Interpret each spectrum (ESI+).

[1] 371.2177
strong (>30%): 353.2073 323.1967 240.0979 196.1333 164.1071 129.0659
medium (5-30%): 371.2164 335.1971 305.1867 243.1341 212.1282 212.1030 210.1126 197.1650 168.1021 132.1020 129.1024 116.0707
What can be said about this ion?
Composition C18H31N2O6+; not identified further. Class: Carboxylic acids and derivatives. Estimated probability 0.99. Retention time: 2.1 min.
Peak formulas, by exact mass: 116.0707 C5H10NO2+ | 129.0659 C5H9N2O2+ | 132.1020 C6H14NO2+ | 164.1071 C10H14NO+ | 168.1021 C9H14NO2+ | 196.1333 C11H18NO2+ | 197.1650 C11H21N2O+ | 210.1126 C11H16NO3+ | 212.1282 C11H18NO3+ | 243.1341 C11H19N2O4+ | 305.1867 C17H25N2O3+ loss of CH6O3 | 323.1967 C17H27N2O4+ loss of CH4O2 | 335.1971 C18H27N2O4+ loss of 2 H2O | 353.2073 C18H29N2O5+ loss of H2O | 371.2164 precursor

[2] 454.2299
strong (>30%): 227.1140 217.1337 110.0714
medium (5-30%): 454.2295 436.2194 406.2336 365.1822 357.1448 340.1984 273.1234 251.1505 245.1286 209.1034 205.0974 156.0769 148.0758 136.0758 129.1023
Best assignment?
Likely formula C20H31N5O7 ([M+H]+, ion C20H32N5O7+). Class: Polypeptides. Estimated probability 0.94. Retention time: 2.1 min.
Peak formulas, by exact mass: 110.0714 C5H8N3+ | 136.0758 C8H10NO+ | 148.0758 C9H10NO+ | 156.0769 C6H10N3O2+ | 205.0974 C11H13N2O2+ | 209.1034 C9H13N4O2+ | 217.1337 C13H17N2O+ | 227.1140 C9H15N4O3+ | 245.1286 C14H17N2O2+ | 251.1505 C12H19N4O2+ | 273.1234 C15H17N2O3+ | 340.1984 C15H26N5O4+ | 357.1448 C19H21N2O5+ loss of CH11N3O2 | 365.1822 C17H25N4O5+ loss of C3H7NO2 | 436.2194 C20H30N5O6+ loss of H2O | 454.2295 precursor

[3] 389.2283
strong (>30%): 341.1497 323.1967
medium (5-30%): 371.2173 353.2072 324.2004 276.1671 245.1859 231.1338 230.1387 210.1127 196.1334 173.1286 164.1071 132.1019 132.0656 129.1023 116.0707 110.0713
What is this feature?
Likely formula C18H32N2O7 ([M+H]+, ion C18H33N2O7+). Estimated probability 0.90. Retention time: 2.2 min.
Peak formulas, by exact mass: 116.0707 C5H10NO2+ | 132.0656 C5H10NO3+ | 132.1019 C6H14NO2+ | 164.1071 C10H14NO+ | 173.1286 C8H17N2O2+ | 196.1334 C11H18NO2+ | 210.1127 C11H16NO3+ | 230.1387 C11H20NO4+ | 231.1338 C10H19N2O4+ | 245.1859 C12H25N2O3+ | 323.1967 C17H27N2O4+ loss of CH6O3 | 353.2072 C18H29N2O5+ loss of 2 H2O | 371.2173 C18H31N2O6+ loss of H2O
Candidates for C18H32N2O7 [M+H]+, with the chance of each: COC(C(=O)NC1CCC(O)CN=C1O)C(O)C(O)C(O)C=CC(C)(C)C (0.18) | other (0.82)

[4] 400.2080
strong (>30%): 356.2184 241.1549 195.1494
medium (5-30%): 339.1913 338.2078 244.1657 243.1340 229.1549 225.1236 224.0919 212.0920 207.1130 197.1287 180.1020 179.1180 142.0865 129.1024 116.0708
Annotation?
Ion C18H30N3O7+; neutral C18H29N3O7, RDBE 6; structure open. Retention time: 2.5 min.
Peak formulas, by exact mass: 116.0708 C5H10NO2+ | 142.0865 C7H12NO2+ | 179.1180 C10H15N2O+ | 180.1020 C10H14NO2+ | 195.1494 C11H19N2O+ | 197.1287 C10H17N2O2+ | 207.1130 C11H15N2O2+ | 212.0920 C10H14NO4+ | 224.0919 C11H14NO4+ | 225.1236 C11H17N2O3+ | 229.1549 C11H21N2O3+ | 241.1549 C12H21N2O3+ | 243.1340 C11H19N2O4+ | 244.1657 C11H22N3O3+ | 338.2078 C17H28N3O4+ loss of CH2O3 | 339.1913 C17H27N2O5+ loss of CH3NO2 | 356.2184 C17H30N3O5+ loss of CO2

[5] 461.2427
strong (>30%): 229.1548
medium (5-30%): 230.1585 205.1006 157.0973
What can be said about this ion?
Composition C20H37N4O6S+; not identified further. Class: Carboxylic acids and derivatives. Estimated probability 0.99. Retention time: 2.5 min.
Peak formulas, by exact mass: 157.0973 C7H13N2O2+ | 229.1548 C11H21N2O3+

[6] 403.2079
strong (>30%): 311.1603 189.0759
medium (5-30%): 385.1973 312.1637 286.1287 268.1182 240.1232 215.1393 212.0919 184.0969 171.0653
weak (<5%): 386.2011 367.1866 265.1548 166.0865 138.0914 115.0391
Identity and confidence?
Likely formula C18H30N2O8 ([M+H]+, ion C18H31N2O8+). Class: Carboxylic acids and derivatives. Estimated probability 0.98. Retention time: 2.6 min.
Peak formulas, by exact mass: 115.0391 C5H7O3+ | 166.0865 C9H12NO2+ | 171.0653 C8H11O4+ | 184.0969 C9H14NO3+ | 189.0759 C8H13O5+ | 212.0919 C10H14NO4+ | 215.1393 C10H19N2O3+ | 240.1232 C12H18NO4+ | 268.1182 C13H18NO5+ | 286.1287 C13H20NO6+ | 311.1603 C15H23N2O5+ loss of C3H8O3 | 385.1973 C18H29N2O7+ loss of H2O

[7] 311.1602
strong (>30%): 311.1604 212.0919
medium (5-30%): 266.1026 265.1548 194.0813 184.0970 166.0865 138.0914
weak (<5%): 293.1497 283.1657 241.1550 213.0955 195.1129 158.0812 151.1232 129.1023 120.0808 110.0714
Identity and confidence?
Composition C15H23N2O5+; not identified further. Estimated probability 0.99. Retention time: 2.6 min.
Peak formulas, by exact mass: 138.0914 C8H12NO+ | 151.1232 C9H15N2+ | 158.0812 C7H12NO3+ | 166.0865 C9H12NO2+ | 184.0970 C9H14NO3+ | 194.0813 C10H12NO3+ | 195.1129 C10H15N2O2+ | 212.0919 C10H14NO4+ loss of C5H9NO | 241.1550 C12H21N2O3+ loss of C3H2O2 | 265.1548 C14H21N2O3+ loss of CH2O2 | 266.1026 C13H16NO5+ loss of C2H7N | 283.1657 C14H23N2O4+ loss of CO | 293.1497 C15H21N2O4+ loss of H2O | 311.1604 precursor

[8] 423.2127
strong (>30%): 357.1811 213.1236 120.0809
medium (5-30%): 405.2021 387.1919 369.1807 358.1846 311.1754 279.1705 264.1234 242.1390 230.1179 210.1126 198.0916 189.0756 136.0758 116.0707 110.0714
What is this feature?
Likely formula C21H30N2O7 ([M+H]+, ion C21H31N2O7+). Estimated probability 0.92. Retention time: 2.6 min.
Peak formulas, by exact mass: 116.0707 C5H10NO2+ | 136.0758 C8H10NO+ | 189.0756 C8H13O5+ | 198.0916 C13H12NO+ | 210.1126 C11H16NO3+ | 213.1236 C10H17N2O3+ | 230.1179 C14H16NO2+ | 242.1390 C12H20NO4+ | 264.1234 C14H18NO4+ | 279.1705 C15H23N2O3+ | 311.1754 C19H23N2O2+ | 357.1811 C20H25N2O4+ loss of CH6O3 | 369.1807 C21H25N2O4+ loss of 3 H2O | 387.1919 C21H27N2O5+ loss of 2 H2O | 405.2021 C21H29N2O6+ loss of H2O

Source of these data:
Source: Rhizobacter sp. OV335
Acquired on: Q Exactive
Study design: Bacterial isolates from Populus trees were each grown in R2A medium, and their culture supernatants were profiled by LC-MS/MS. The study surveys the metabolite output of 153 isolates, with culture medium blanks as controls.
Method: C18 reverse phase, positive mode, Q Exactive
Material: culture supernatant
Extract: methanol-water (1:1)
Medium: R2A
Strain: Rhizobacter sp. OV335
Project: Populus trees 153 microbial isolates
